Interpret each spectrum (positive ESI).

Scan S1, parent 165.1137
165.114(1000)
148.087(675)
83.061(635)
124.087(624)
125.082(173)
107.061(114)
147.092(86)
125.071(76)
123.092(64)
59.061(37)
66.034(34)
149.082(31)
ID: Composition C8H13N4+; not identified further. Elutes at 493 s.
Peak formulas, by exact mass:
- 59.061: C2H7N2+
- 66.034: C4H4N+ (loss of C4H9N3)
- 83.061: C4H7N2+ (loss of C4H6N2)
- 107.061: C6H7N2+ (loss of C2H6N2)
- 123.092: C7H11N2+ (loss of CH2N2)
- 124.087: C6H10N3+ (loss of C2H3N)
- 125.082: C5H9N4+ (loss of C3H4)
- 148.087: C8H10N3+ (loss of NH3)
- 149.082: C7H9N4+ (loss of CH4)
- 165.114: C8H13N4+ precursor

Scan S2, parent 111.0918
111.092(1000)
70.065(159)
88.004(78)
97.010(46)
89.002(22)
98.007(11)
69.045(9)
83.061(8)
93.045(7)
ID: Composition C6H11N2+; not identified further. Elutes at 466 s.
Peak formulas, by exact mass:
- 69.045: C3H5N2+ (loss of C3H6)
- 70.065: C4H8N+ (loss of C2H3N)
- 83.061: C4H7N2+ (loss of C2H4)
- 111.092: C6H11N2+ precursor

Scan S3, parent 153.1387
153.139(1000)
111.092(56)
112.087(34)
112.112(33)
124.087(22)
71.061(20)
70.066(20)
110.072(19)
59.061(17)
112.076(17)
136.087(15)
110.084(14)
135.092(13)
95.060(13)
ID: Composition C9H17N2+; not identified further. Elutes at 491 s.
Peak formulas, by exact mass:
- 59.061: C2H7N2+ (loss of C7H10)
- 70.066: C4H8N+ (loss of C5H9N)
- 71.061: C3H7N2+ (loss of C6H10)
- 95.060: C5H7N2+ (loss of C4H10)
- 111.092: C6H11N2+ (loss of C3H6)
- 112.112: C7H14N+ (loss of C2H3N)
- 153.139: C9H17N2+ precursor

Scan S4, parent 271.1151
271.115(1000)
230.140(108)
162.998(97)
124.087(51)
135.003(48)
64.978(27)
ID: No confident match or formula. Elutes at 482 s.

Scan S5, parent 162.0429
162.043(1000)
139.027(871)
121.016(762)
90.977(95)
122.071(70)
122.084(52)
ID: No annotation. Elutes at 437 s.

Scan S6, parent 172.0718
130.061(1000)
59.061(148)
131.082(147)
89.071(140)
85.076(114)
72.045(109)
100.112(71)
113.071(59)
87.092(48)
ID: Ion C6H10N3O3+, likely [M+H]+ of C6H9N3O3; structure open. Elutes at 490 s.
Peak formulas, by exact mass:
- 59.061: C2H7N2+
- 72.045: C3H6NO+
- 85.076: C4H9N2+ (loss of C2HNO3)
- 89.071: C3H9N2O+ (loss of C3HNO2)
- 113.071: C5H9N2O+ (loss of CHNO2)
- 130.061: C4H8N3O2+ (loss of C2H2O)
Chance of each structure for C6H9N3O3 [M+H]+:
- CC(=O)NC1CNC(=O)NC1=O (in silico) (9%)
- N-(4-methyl-2,5-dioxoimidazolidin-4-yl)acetamide, CC(=O)NC1(C)NC(=O)NC1=O (8%)
- N-[(2,5-dioxoimidazolidin-4-yl)methyl]acetamide, CC(=O)NCC1NC(=O)NC1=O (7%)
- N-(3-methyl-2,5-dioxoimidazolidin-4-yl)acetamide, CC(=O)NC1C(=O)NC(=O)N1C (5%)
- none of these (71%)

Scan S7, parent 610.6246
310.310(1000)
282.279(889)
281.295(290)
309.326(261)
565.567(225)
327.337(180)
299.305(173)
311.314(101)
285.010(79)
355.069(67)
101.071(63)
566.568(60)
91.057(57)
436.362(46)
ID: Composition C38H80N3O2+; not identified further. Another ion of the same compound would help confirm this. Elutes at 438 s.
Peak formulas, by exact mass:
- 101.071: C4H9N2O+
- 281.295: C18H37N2+
- 282.279: C18H36NO+
- 299.305: C18H39N2O+
- 309.326: C20H41N2+
- 310.310: C20H40NO+
- 327.337: C20H43N2O+
- 565.567: C36H73N2O2+ (loss of C2H7N)

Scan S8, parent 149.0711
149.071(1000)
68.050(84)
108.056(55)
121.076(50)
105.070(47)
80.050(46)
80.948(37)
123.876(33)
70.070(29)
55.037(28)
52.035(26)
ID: Composition C8H9N2O+; not identified further. Elutes at 415 s.
Peak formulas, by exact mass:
- 68.050: C4H6N+ (loss of C4H3NO)
- 80.050: C5H6N+ (loss of C3H3NO)
- 108.056: C7H8O+•
- 121.076: C7H9N2+ (loss of CO)
- 149.071: C8H9N2O+ precursor

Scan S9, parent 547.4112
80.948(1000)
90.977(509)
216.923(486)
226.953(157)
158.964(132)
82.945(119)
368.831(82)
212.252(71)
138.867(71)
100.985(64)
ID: Unassigned. Elutes at 491 s.

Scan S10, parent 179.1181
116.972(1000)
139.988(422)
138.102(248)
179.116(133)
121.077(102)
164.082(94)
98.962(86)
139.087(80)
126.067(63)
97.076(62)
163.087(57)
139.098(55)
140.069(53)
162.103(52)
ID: No annotation. Elutes at 444 s.

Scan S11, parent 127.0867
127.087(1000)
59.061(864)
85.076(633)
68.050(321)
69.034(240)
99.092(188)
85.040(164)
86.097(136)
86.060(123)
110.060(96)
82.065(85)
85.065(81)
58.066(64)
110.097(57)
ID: Ion C6H11N2O+, likely [M+H]+ of C6H10N2O; structure open. Elutes at 471 s.
Peak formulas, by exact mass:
- 58.066: C3H8N+ (loss of C3H3NO)
- 59.061: C2H7N2+ (loss of C4H4O)
- 68.050: C4H6N+ (loss of C2H5NO)
- 69.034: C4H5O+ (loss of C2H6N2)
- 82.065: C5H8N+ (loss of CH3NO)
- 85.040: C3H5N2O+ (loss of C3H6)
- 85.065: C5H9O+ (loss of CH2N2)
- 85.076: C4H9N2+ (loss of C2H2O)
- 86.060: C4H8NO+ (loss of C2H3N)
- 99.092: C5H11N2+ (loss of CO)
- 110.060: C6H8NO+ (loss of NH3)
- 127.087: C6H11N2O+ precursor
Chance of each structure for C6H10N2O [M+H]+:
- 2,4-dimethyl-4,5-dihydro-1H-pyrimidin-6-one, CC1=NC(C)CC(=O)N1 (45%)
- 2-methyl-1,4,5,6-tetrahydro-1,3-diazepin-7-one, CC1=NCCCC(=O)N1 (6%)
- none of these (49%)

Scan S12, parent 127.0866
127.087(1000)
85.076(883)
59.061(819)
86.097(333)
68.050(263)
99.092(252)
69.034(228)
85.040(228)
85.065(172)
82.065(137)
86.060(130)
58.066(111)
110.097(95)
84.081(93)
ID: Composition C6H11N2O+; not identified further. Elutes at 492 s.
Peak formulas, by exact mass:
- 58.066: C3H8N+ (loss of C3H3NO)
- 59.061: C2H7N2+ (loss of C4H4O)
- 68.050: C4H6N+ (loss of C2H5NO)
- 69.034: C4H5O+ (loss of C2H6N2)
- 82.065: C5H8N+ (loss of CH3NO)
- 84.081: C5H10N+ (loss of HNCO)
- 85.040: C3H5N2O+ (loss of C3H6)
- 85.065: C5H9O+ (loss of CH2N2)
- 85.076: C4H9N2+ (loss of C2H2O)
- 86.060: C4H8NO+ (loss of C2H3N)
- 99.092: C5H11N2+ (loss of CO)
- 127.087: C6H11N2O+ precursor

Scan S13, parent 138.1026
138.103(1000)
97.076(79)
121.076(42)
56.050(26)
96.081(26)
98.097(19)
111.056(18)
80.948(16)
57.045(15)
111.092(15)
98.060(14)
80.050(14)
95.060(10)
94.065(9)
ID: Composition C7H12N3+; not identified further. Elutes at 484 s.
Peak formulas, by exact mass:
- 56.050: C3H6N+ (loss of C4H6N2)
- 57.045: C2H5N2+ (loss of C5H7N)
- 80.050: C5H6N+ (loss of C2H6N2)
- 94.065: C6H8N+ (loss of CH4N2)
- 95.060: C5H7N2+ (loss of C2H5N)
- 96.081: C6H10N+ (loss of CH2N2)
- 97.076: C5H9N2+ (loss of C2H3N)
- 98.097: C6H12N+ (loss of CN2)
- 111.092: C6H11N2+ (loss of HCN)
- 121.076: C7H9N2+ (loss of NH3)
- 138.103: C7H12N3+ precursor

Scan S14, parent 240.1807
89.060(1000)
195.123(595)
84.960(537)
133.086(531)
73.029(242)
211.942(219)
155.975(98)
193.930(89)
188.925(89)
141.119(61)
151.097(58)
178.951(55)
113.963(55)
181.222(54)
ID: Composition C10H26NO5+; not identified further. Another ion of the same compound would help confirm this. Elutes at 518 s.
Peak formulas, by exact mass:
- 73.029: C3H5O2+
- 89.060: C4H9O2+
- 151.097: C6H15O4+ (loss of C4H11NO)
- 195.123: C8H19O5+ (loss of C2H7N)

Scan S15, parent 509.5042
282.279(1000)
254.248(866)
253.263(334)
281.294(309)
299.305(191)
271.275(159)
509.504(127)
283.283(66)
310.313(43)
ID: Ion C32H65N2O2+, likely [M+H]+ of C32H64N2O2; structure open. Likely class: Fatty Acyls. Elutes at 438 s.
Peak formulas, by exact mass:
- 253.263: C16H33N2+
- 254.248: C16H32NO+
- 271.275: C16H35N2O+
- 281.294: C18H37N2+
- 282.279: C18H36NO+
- 299.305: C18H39N2O+
- 310.313: C20H40NO+
- 509.504: C32H65N2O2+ precursor
Chance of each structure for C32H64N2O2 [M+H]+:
- N-[2-(tetradecanoylamino)ethyl]hexadecanamide, CCCCCCCCCCCCCCCC(=O)NCCNC(=O)CCCCCCCCCCCCC (50%)
- none of these (50%)

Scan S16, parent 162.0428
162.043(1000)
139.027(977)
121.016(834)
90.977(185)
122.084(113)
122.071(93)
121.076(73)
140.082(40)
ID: Not annotated. Elutes at 447 s.

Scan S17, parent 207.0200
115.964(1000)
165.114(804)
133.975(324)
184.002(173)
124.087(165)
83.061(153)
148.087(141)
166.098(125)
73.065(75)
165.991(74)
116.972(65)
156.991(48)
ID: Unknown. Elutes at 396 s.

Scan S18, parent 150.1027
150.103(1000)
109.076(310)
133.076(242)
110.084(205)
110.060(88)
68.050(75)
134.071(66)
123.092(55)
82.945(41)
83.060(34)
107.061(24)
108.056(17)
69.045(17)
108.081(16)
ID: Composition C8H12N3+; not identified further. Elutes at 445 s.
Peak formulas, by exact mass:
- 68.050: C4H6N+ (loss of C4H6N2)
- 69.045: C3H5N2+ (loss of C5H7N)
- 83.060: C4H7N2+ (loss of C4H5N)
- 107.061: C6H7N2+ (loss of C2H5N)
- 108.056: C5H6N3+ (loss of C3H6)
- 108.081: C7H10N+ (loss of CH2N2)
- 109.076: C6H9N2+ (loss of C2H3N)
- 123.092: C7H11N2+ (loss of HCN)
- 133.076: C8H9N2+ (loss of NH3)
- 134.071: C7H8N3+ (loss of CH4)
- 150.103: C8H12N3+ precursor

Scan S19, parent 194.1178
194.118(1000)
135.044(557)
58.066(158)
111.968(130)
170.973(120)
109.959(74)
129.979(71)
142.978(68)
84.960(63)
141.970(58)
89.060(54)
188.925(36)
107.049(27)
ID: Composition C11H16NO2+; not identified further. Elutes at 501 s.
Peak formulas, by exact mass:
- 58.066: C3H8N+
- 107.049: C7H7O+ (loss of C4H9NO)
- 135.044: C8H7O2+ (loss of C3H9N)
- 194.118: C11H16NO2+ precursor
Chance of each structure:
- 4-[2-(methylamino)propyl]benzoic acid, CNC(C)Cc1ccc(C(=O)O)cc1 as [M+H]+ (6%)
- 3,4-Methylenedioxy-N-methylamphetamine (MDMA), CNC(C)Cc1ccc2c(c1)OCO2 as [M+H]+ (6%)
- (4-carboxyphenyl)methyl-trimethylazanium, C[N+](C)(C)Cc1ccc(C(=O)O)cc1 as [M]+ (5%)
- none of these (83%)

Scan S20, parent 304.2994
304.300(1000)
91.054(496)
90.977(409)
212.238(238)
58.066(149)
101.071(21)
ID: Benzododecinium, CCCCCCCCCCCC[N+](C)(C)Cc1ccccc1 or a close isomer (C21H38N, [M]+). Likely class: Benzene and substituted derivatives. Elutes at 493 s.
Peak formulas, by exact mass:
- 58.066: C3H8N+
- 91.054: C7H7+
- 212.238: C14H30N+ (loss of C7H8)
- 304.300: C21H38N+ precursor
Chance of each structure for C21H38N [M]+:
- Benzododecinium, CCCCCCCCCCCC[N+](C)(C)Cc1ccccc1 (46%)
- none of these (54%)

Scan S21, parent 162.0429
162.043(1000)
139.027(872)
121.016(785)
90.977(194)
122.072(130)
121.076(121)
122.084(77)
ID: Unknown. Elutes at 459 s.

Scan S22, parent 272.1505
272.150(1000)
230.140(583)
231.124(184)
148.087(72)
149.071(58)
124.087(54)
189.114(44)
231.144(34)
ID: Composition C14H18N5O+; not identified further. Another ion of the same compound would help confirm this. Elutes at 491 s.
Peak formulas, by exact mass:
- 124.087: C6H10N3+
- 148.087: C8H10N3+
- 149.071: C8H9N2O+
- 189.114: C10H13N4+ (loss of C4H5NO)
- 230.140: C12H16N5+ (loss of C2H2O)
- 231.124: C12H15N4O+ (loss of C2H3N)
- 272.150: C14H18N5O+ precursor

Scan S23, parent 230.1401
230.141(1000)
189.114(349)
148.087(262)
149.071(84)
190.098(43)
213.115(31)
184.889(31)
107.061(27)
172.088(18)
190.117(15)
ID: Composition C12H16N5+; not identified further. Elutes at 493 s.
Peak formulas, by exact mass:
- 107.061: C6H7N2+
- 148.087: C8H10N3+ (loss of C4H6N2)
- 172.088: C10H10N3+ (loss of C2H6N2)
- 189.114: C10H13N4+ (loss of C2H3N)
- 213.115: C12H13N4+ (loss of NH3)
- 230.141: C12H16N5+ precursor

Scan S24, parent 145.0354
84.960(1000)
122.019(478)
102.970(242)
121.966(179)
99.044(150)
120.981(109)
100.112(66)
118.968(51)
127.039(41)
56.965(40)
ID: Unassigned. Elutes at 528 s.

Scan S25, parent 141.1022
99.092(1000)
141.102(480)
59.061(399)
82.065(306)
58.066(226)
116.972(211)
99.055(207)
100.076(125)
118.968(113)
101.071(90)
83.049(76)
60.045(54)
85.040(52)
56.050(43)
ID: Composition C7H13N2O+; not identified further. Elutes at 484 s.
Peak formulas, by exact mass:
- 56.050: C3H6N+ (loss of C4H7NO)
- 58.066: C3H8N+ (loss of C4H5NO)
- 59.061: C2H7N2+ (loss of C5H6O)
- 60.045: C2H6NO+ (loss of C5H7N)
- 82.065: C5H8N+ (loss of C2H5NO)
- 83.049: C5H7O+ (loss of C2H6N2)
- 85.040: C3H5N2O+ (loss of C4H8)
- 99.055: C4H7N2O+ (loss of C3H6)
- 99.092: C5H11N2+ (loss of C2H2O)
- 100.076: C5H10NO+ (loss of C2H3N)
- 101.071: C4H9N2O+ (loss of C3H4)
- 141.102: C7H13N2O+ precursor

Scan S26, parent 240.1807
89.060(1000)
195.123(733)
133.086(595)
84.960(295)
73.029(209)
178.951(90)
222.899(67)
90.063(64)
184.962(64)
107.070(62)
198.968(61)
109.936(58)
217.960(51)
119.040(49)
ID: Composition C10H26NO5+; not identified further. Another ion of the same compound would help confirm this. Elutes at 540 s.
Peak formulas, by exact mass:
- 73.029: C3H5O2+
- 89.060: C4H9O2+
- 107.070: C4H11O3+
- 195.123: C8H19O5+ (loss of C2H7N)

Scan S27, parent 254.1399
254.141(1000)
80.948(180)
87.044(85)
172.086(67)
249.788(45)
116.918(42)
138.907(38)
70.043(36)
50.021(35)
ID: Unknown. Elutes at 470 s.

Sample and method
Source given for the study: environmental samples
Instrument: Q Exactive
Preparation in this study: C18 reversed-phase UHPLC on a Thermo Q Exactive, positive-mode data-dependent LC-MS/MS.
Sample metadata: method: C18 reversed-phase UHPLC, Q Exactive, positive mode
Project: EMP 500 Metabolomics
